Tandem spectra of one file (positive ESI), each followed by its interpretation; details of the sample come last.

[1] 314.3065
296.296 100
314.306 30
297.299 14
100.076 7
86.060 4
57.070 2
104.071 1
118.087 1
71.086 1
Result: Likely formula C19H39NO2 ([M+H]+, ion C19H40NO2+). Eluted at 5.8 min. CE 30.
Annotated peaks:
- 100.076: C5H10NO+
- 296.296: C19H38NO+ (H2O lost)
- 314.306: C19H40NO2+ (precursor)

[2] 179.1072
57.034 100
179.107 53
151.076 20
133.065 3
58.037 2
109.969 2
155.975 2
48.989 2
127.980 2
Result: Likely formula C11H14O2 ([M+H]+, ion C11H15O2+). Eluted at 5.8 min. CE 30.
Annotated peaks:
- 57.034: C3H5O+ (C8H10O lost)
- 151.076: C9H11O2+ (C2H4 lost)
- 179.107: C11H15O2+ (precursor)
Structure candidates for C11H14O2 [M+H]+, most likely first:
- 1-(4-ethoxyphenyl)propan-1-one, CCOc1ccc(C(=O)CC)cc1 0.19
- 5-phenylvaleric acid, O=C(O)CCCCc1ccccc1 0.05
- not listed 0.76

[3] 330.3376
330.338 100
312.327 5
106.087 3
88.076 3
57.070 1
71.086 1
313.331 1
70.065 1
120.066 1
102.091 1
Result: The ion is C20H44NO2+. Possibly formed in the source. Eluted at 5.9 min. CE 30.
Annotated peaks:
- 57.070: C4H9+
- 71.086: C5H11+
- 312.327: C20H42NO+ (H2O lost)
- 330.338: C20H44NO2+ (precursor)

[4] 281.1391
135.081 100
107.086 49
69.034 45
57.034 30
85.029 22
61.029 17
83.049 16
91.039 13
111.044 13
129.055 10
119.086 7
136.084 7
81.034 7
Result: The ion is C15H21O5+. Eluted at 5.9 min. CE 30.
Annotated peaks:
- 57.034: C3H5O+
- 61.029: C2H5O2+
- 69.034: C4H5O+
- 81.034: C5H5O+
- 83.049: C5H7O+ (C10H14O4 lost)
- 85.029: C4H5O2+ (C11H16O3 lost)
- 91.039: C3H7O3+ (C12H14O2 lost)
- 107.086: C8H11+ (C7H10O5 lost)
- 111.044: C6H7O2+ (C9H14O3 lost)
- 119.086: C9H11+ (C6H10O5 lost)
- 129.055: C6H9O3+ (C9H12O2 lost)
- 135.081: C9H11O+ (C6H10O4 lost)
Structure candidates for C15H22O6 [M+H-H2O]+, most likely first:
- Cc1ccc(C2OC(CO)C(O)C(C(O)CO)O2)cc1C 0.27
- Cc1ccc(C2OCC(O)C(C(O)C(O)CO)O2)cc1C 0.09
- Cc1ccc(C2OCC(O)C(C(O)C(O)CO)O2)c(C)c1 0.07
- not listed 0.57

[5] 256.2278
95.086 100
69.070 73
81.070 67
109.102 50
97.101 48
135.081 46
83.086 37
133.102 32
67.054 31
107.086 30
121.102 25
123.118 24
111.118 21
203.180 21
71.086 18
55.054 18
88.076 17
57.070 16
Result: The ion is C15H30NO2+. Eluted at 5.9 min. CE 30.
Annotated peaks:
- 55.054: C4H7+
- 57.070: C4H9+ (C11H21NO2 lost)
- 67.054: C5H7+ (C10H23NO2 lost)
- 69.070: C5H9+ (C10H21NO2 lost)
- 71.086: C5H11+ (C10H19NO2 lost)
- 81.070: C6H9+ (C9H21NO2 lost)
- 83.086: C6H11+ (C9H19NO2 lost)
- 95.086: C7H11+ (C8H19NO2 lost)
- 97.101: C7H13+ (C8H17NO2 lost)
- 107.086: C8H11+ (C7H19NO2 lost)
- 109.102: C8H13+ (C7H17NO2 lost)
- 111.118: C8H15+ (C7H15NO2 lost)
- 121.102: C9H13+ (C6H17NO2 lost)
- 123.118: C9H15+ (C6H15NO2 lost)
- 133.102: C10H13+ (C5H17NO2 lost)
- 135.081: C9H11O+ (C6H19NO lost)
- 203.180: C15H23+ (2 H2O + NH3 lost)

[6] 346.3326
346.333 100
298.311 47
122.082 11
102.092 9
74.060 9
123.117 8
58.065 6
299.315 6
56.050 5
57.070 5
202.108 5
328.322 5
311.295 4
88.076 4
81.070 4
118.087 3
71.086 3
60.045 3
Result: The ion is C20H44NO3+. Eluted at 5.9 min. CE 30.
Annotated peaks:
- 56.050: C3H6N+
- 57.070: C4H9+
- 58.065: C3H8N+
- 60.045: C2H6NO+
- 71.086: C5H11+
- 74.060: C3H8NO+
- 81.070: C6H9+
- 88.076: C4H10NO+
- 102.092: C5H12NO+
- 118.087: C5H12NO2+
- 122.082: C4H12NO3+
- 123.117: C9H15+
- 298.311: C19H40NO+ (CH4O2 lost)
- 311.295: C20H39O2+ (H2O + NH3 lost)
- 328.322: C20H42NO2+ (H2O lost)
- 346.333: C20H44NO3+ (precursor)

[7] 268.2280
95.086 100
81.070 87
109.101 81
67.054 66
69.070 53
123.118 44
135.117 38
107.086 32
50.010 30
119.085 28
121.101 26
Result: The ion is C16H30NO2+. Eluted at 6.0 min. CE 30.
Annotated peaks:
- 67.054: C5H7+
- 69.070: C5H9+ (C11H21NO2 lost)
- 81.070: C6H9+ (C10H21NO2 lost)
- 95.086: C7H11+ (C9H19NO2 lost)
- 107.086: C8H11+ (C8H19NO2 lost)
- 109.101: C8H13+ (C8H17NO2 lost)
- 119.085: C9H11+ (C7H19NO2 lost)
- 121.101: C9H13+ (C7H17NO2 lost)
- 123.118: C9H15+ (C7H15NO2 lost)
- 135.117: C10H15+ (C6H15NO2 lost)

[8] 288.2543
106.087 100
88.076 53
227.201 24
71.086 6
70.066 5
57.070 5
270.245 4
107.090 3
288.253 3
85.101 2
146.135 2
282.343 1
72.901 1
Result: [M+H]+, C16H33NO3, CCCCCCCCCCCC(=O)N(CCO)CCO, Lauryl diethanolamide [level 2] The spectrum does not place double bonds or branches. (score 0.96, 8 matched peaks). Eluted at 6.0 min. CE 30.
Annotated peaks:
- 57.070: C4H9+
- 70.066: C4H8N+
- 71.086: C5H11+
- 85.101: C6H13+
- 88.076: C4H10NO+
- 106.087: C4H12NO2+ (C12H22O lost)
- 227.201: C14H27O2+ (C2H7NO lost)
- 270.245: C16H32NO2+ (H2O lost)
- 288.253: C16H34NO3+ (precursor)

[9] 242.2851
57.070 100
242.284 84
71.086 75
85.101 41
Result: The ion is C16H36N+. Eluted at 6.0 min. CE 30.
Annotated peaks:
- 57.070: C4H9+ (C12H27N lost)
- 71.086: C5H11+ (C11H25N lost)
- 85.101: C6H13+ (C10H23N lost)
- 242.284: C16H36N+ (precursor)

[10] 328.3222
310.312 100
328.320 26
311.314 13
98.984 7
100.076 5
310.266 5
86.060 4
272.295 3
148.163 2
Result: Likely formula C20H41NO2 ([M+H]+, ion C20H42NO2+). Eluted at 6.0 min. CE 30.
Annotated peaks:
- 100.076: C5H10NO+
- 310.312: C20H40NO+ (H2O lost)
- 328.320: C20H42NO2+ (precursor)

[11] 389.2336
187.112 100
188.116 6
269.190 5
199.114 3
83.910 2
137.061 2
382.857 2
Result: Likely formula C23H32O5 ([M+H]+, ion C23H33O5+). Likely class: Prenol lipids. Eluted at 6.0 min. CE 30.
Annotated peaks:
- 187.112: C13H15O+
Structure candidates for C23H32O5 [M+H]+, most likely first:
- CC(C)c1ccc2c(c1)C(=O)CC1C(C)(C(=O)OCC(O)CO)CCCC21C (in silico) 0.06
- CC(C)c1ccc2c(c1)C(=O)CC1C(C)(C(=O)OC(CO)CO)CCCC21C (in silico) 0.04
- not listed 0.90

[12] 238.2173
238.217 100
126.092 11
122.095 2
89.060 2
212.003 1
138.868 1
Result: The ion is C15H28NO+. Eluted at 6.0 min. CE 30.
Annotated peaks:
- 126.092: C7H12NO+ (C8H16 lost)
- 238.217: C15H28NO+ (precursor)

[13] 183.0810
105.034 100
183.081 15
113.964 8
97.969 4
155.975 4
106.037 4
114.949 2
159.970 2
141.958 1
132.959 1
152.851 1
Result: Benzophenone, O=C(c1ccccc1)c1ccccc1; C13H10O, [M+H]+. No standard was run. Likely class: Benzene and substituted derivatives. Eluted at 6.0 min. CE 30.
Annotated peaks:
- 105.034: C7H5O+ benzoyl
- 183.081: C13H11O+ (precursor)
Structure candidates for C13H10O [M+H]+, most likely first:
- Benzophenone, O=C(c1ccccc1)c1ccccc1 0.93
- not listed 0.07

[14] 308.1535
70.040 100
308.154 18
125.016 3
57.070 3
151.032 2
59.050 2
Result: Neutral formula C16H22ClN3O ([M+H]+); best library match Tebuconazole, SMILES CC(C)(C)C(O)(CCc1ccc(Cl)cc1)Cn1cncn1. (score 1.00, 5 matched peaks). Eluted at 6.0 min. CE 30.
Annotated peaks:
- 57.070: C4H9+
- 59.050: C3H7O+
- 125.016: C7H6Cl+ chlorobenzyl
- 151.032: C9H8Cl+ (C7H15N3O lost)
- 308.154: C16H23ClN3O+ (precursor)

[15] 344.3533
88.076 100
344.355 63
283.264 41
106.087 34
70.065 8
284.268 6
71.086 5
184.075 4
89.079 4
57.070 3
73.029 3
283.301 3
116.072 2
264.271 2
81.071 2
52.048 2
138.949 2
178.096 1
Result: The ion is C21H46NO2+. Eluted at 6.0 min. CE 30.
Annotated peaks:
- 71.086: C5H11+
- 344.355: C21H46NO2+ (precursor)

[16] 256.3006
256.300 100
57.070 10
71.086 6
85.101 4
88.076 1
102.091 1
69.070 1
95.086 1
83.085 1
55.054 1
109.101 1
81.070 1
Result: The ion is C17H38N+. Eluted at 6.0 min. CE 30.
Annotated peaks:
- 55.054: C4H7+
- 57.070: C4H9+ (C13H29N lost)
- 69.070: C5H9+ (C12H29N lost)
- 71.086: C5H11+ (C12H27N lost)
- 83.085: C6H11+ (C11H27N lost)
- 85.101: C6H13+ (C11H25N lost)
- 256.300: C17H38N+ (precursor)

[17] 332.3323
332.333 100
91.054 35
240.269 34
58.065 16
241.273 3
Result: [M]+ of C23H42N: Benzyl-dimethyl-tetradecylammonium, CCCCCCCCCCCCCC[N+](C)(C)Cc1ccccc1, or an isomer much like it. Eluted at 6.1 min. CE 30.
Annotated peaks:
- 58.065: C3H8N+
- 91.054: C7H7+
- 240.269: C16H34N+ (C7H8 lost)
- 332.333: C23H42N+ (precursor)
Structure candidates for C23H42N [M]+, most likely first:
- Benzyl-dimethyl-tetradecylammonium, CCCCCCCCCCCCCC[N+](C)(C)Cc1ccccc1 0.97
- not listed 0.03

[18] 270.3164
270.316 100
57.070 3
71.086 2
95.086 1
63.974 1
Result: The ion is C18H40N+. Eluted at 6.1 min. CE 30.
Annotated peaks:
- 57.070: C4H9+
- 71.086: C5H11+ (C13H29N lost)
- 270.316: C18H40N+ (precursor)

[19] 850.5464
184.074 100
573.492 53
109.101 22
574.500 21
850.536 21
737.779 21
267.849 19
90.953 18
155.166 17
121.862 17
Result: The ion is C43H81NO13P+. This ion alone may not settle the call. Eluted at 6.1 min. CE 30.
Annotated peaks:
- 109.101: C8H13+
- 184.074: C5H15NO4P+
- 573.492: C40H63NO+•
- 574.500: C40H64NO+

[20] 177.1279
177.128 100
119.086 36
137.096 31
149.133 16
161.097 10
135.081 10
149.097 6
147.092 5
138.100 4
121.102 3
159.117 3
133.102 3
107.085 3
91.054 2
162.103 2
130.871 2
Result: The ion is C12H17O+. Eluted at 6.1 min. CE 30.
Annotated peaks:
- 91.054: C7H7+ (C5H10O lost)
- 107.085: C8H11+ (C4H6O lost)
- 119.086: C9H11+ (C3H6O lost)
- 121.102: C9H13+ (C3H4O lost)
- 133.102: C10H13+ (C2H4O lost)
- 135.081: C9H11O+ (C3H6 lost)
- 137.096: C9H13O+ (C3H4 lost)
- 149.097: C10H13O+ (C2H4 lost)
- 149.133: C11H17+ (CO lost)
- 159.117: C12H15+ (H2O lost)
- 161.097: C11H13O+ (CH4 lost)
- 177.128: C12H17O+ (precursor)

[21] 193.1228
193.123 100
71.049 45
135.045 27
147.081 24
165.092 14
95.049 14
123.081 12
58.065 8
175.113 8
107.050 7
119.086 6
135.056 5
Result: Likely formula C12H16O2 ([M+H]+, ion C12H17O2+). Eluted at 6.1 min. CE 30.
Annotated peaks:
- 71.049: C4H7O+ (C8H10O lost)
- 95.049: C6H7O+ (C6H10O lost)
- 107.050: C7H7O+ (C5H10O lost)
- 119.086: C9H11+ (C3H6O2 lost)
- 123.081: C8H11O+ (C4H6O lost)
- 135.045: C8H7O2+ (C4H10 lost)
- 147.081: C10H11O+ (C2H6O lost)
- 165.092: C10H13O2+ (C2H4 lost)
- 193.123: C12H17O2+ (precursor)
Structure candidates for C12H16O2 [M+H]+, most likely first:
- 1-(4-ethoxyphenyl)-2-methylpropan-1-one, CCOc1ccc(C(=O)C(C)C)cc1 0.16
- 1-(4-ethoxyphenyl)butan-1-one, CCCC(=O)c1ccc(OCC)cc1 0.10
- not listed 0.74

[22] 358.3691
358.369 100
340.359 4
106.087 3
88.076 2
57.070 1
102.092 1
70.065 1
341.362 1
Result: The ion is C22H48NO2+. Eluted at 6.2 min. CE 30.
Annotated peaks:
- 57.070: C4H9+
- 340.359: C22H46NO+ (H2O lost)
- 358.369: C22H48NO2+ (precursor)

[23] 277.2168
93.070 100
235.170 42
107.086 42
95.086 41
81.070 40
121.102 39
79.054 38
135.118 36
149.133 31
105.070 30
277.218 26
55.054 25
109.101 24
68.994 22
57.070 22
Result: The ion is C18H29O2+. Eluted at 6.2 min. CE 30.
Annotated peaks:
- 55.054: C4H7+
- 57.070: C4H9+
- 79.054: C6H7+ (C12H22O2 lost)
- 81.070: C6H9+ (C12H20O2 lost)
- 93.070: C7H9+ (C11H20O2 lost)
- 95.086: C7H11+ (C11H18O2 lost)
- 105.070: C8H9+ (C10H20O2 lost)
- 107.086: C8H11+ (C10H18O2 lost)
- 109.101: C8H13+ (C10H16O2 lost)
- 121.102: C9H13+ (C9H16O2 lost)
- 135.118: C10H15+ (C8H14O2 lost)
- 149.133: C11H17+ (C7H12O2 lost)
- 235.170: C15H23O2+ (C3H6 lost)
- 277.218: C18H29O2+ (precursor)

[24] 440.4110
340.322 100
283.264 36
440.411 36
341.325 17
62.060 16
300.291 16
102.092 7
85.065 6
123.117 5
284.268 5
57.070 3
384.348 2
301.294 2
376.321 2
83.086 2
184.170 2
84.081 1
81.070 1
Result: Likely formula C27H53NO3 ([M+H]+, ion C27H54NO3+). Eluted at 6.2 min. CE 30.
Annotated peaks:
- 62.060: C2H8NO+
- 85.065: C5H9O+
- 102.092: C5H12NO+
- 123.117: C9H15+
- 283.264: C18H35O2+ (C9H19NO lost)
- 300.291: C18H38NO2+ (C9H16O lost)
- 340.322: C21H42NO2+ (C6H12O lost)
- 440.411: C27H54NO3+ (precursor)
Structure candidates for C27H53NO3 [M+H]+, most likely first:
- CCCCCCCCCCCCCCCC(=O)OCCN1C(C)(C)CC(O)CC1(C)C (in silico) 0.20
- not listed 0.80

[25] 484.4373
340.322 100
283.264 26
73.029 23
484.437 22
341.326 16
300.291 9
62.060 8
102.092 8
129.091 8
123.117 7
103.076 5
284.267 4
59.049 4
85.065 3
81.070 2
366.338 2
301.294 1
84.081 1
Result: Tentative composition C29H58NO4+. Eluted at 6.2 min. CE 30.
Annotated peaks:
- 62.060: C2H8NO+
- 73.029: C3H5O2+
- 102.092: C5H12NO+
- 103.076: C5H11O2+
- 123.117: C9H15+
- 129.091: C7H13O2+
- 283.264: C18H35O2+
- 300.291: C18H38NO2+ (C11H20O2 lost)
- 340.322: C21H42NO2+ (C8H16O2 lost)
- 484.437: C29H58NO4+ (precursor)

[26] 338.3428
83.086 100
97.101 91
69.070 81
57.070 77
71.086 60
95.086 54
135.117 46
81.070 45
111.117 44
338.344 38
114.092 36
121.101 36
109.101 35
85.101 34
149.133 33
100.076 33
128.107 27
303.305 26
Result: The ion is C22H44NO+. Likely class: Fatty Acyls. Eluted at 6.2 min. CE 30.
Annotated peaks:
- 57.070: C4H9+
- 69.070: C5H9+
- 71.086: C5H11+
- 81.070: C6H9+
- 83.086: C6H11+
- 85.101: C6H13+
- 95.086: C7H11+
- 97.101: C7H13+
- 100.076: C5H10NO+
- 109.101: C8H13+
- 111.117: C8H15+
- 114.092: C6H12NO+
- 121.101: C9H13+
- 128.107: C7H14NO+
- 135.117: C10H15+
- 149.133: C11H17+ (C11H27NO lost)
- 303.305: C22H39+ (H2O + NH3 lost)
- 338.344: C22H44NO+ (precursor)

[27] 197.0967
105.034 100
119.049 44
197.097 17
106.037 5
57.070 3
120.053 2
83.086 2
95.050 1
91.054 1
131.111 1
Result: The ion is C14H13O+. Eluted at 6.3 min. CE 30.
Annotated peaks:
- 105.034: C7H5O+ (C7H8 lost)
- 119.049: C8H7O+ (C6H6 lost)
- 197.097: C14H13O+ (precursor)

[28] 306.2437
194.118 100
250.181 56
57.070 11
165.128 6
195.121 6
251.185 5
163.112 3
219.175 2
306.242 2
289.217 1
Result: The ion is C19H32NO2+. Likely class: Benzene and substituted derivatives. Eluted at 6.3 min. CE 30.
Annotated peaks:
- 57.070: C4H9+
- 165.128: C11H17O+ (C8H15NO lost)
- 194.118: C11H16NO2+ (C8H16 lost)
- 250.181: C15H24NO2+ (C4H8 lost)
- 306.242: C19H32NO2+ (precursor)

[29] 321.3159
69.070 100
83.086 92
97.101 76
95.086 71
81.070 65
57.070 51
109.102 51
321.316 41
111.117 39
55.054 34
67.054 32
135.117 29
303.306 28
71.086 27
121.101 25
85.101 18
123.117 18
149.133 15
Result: The ion is C22H41O+. Likely class: Fatty Acyls. Eluted at 6.3 min. CE 30.
Annotated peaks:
- 55.054: C4H7+
- 57.070: C4H9+
- 67.054: C5H7+
- 69.070: C5H9+
- 71.086: C5H11+
- 81.070: C6H9+
- 83.086: C6H11+
- 85.101: C6H13+
- 95.086: C7H11+
- 97.101: C7H13+
- 109.102: C8H13+
- 111.117: C8H15+
- 121.101: C9H13+
- 123.117: C9H15+ (C13H26O lost)
- 135.117: C10H15+ (C12H26O lost)
- 149.133: C11H17+ (C11H24O lost)
- 303.306: C22H39+ (H2O lost)
- 321.316: C22H41O+ (precursor)

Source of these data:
Organism: Acinetobacter johnsonii
Instrument: Thermo Orbitrap Exploris 120
Study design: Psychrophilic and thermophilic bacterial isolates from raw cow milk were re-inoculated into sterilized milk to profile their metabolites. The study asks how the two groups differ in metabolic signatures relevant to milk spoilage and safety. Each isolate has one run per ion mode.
Sample: material: sterilized milk culture; strain: isolate F22; method: positive ion mode; group: psychrophile; treatment: psychrophilic isolate inoculated, 6.5 C for 10 days
Title: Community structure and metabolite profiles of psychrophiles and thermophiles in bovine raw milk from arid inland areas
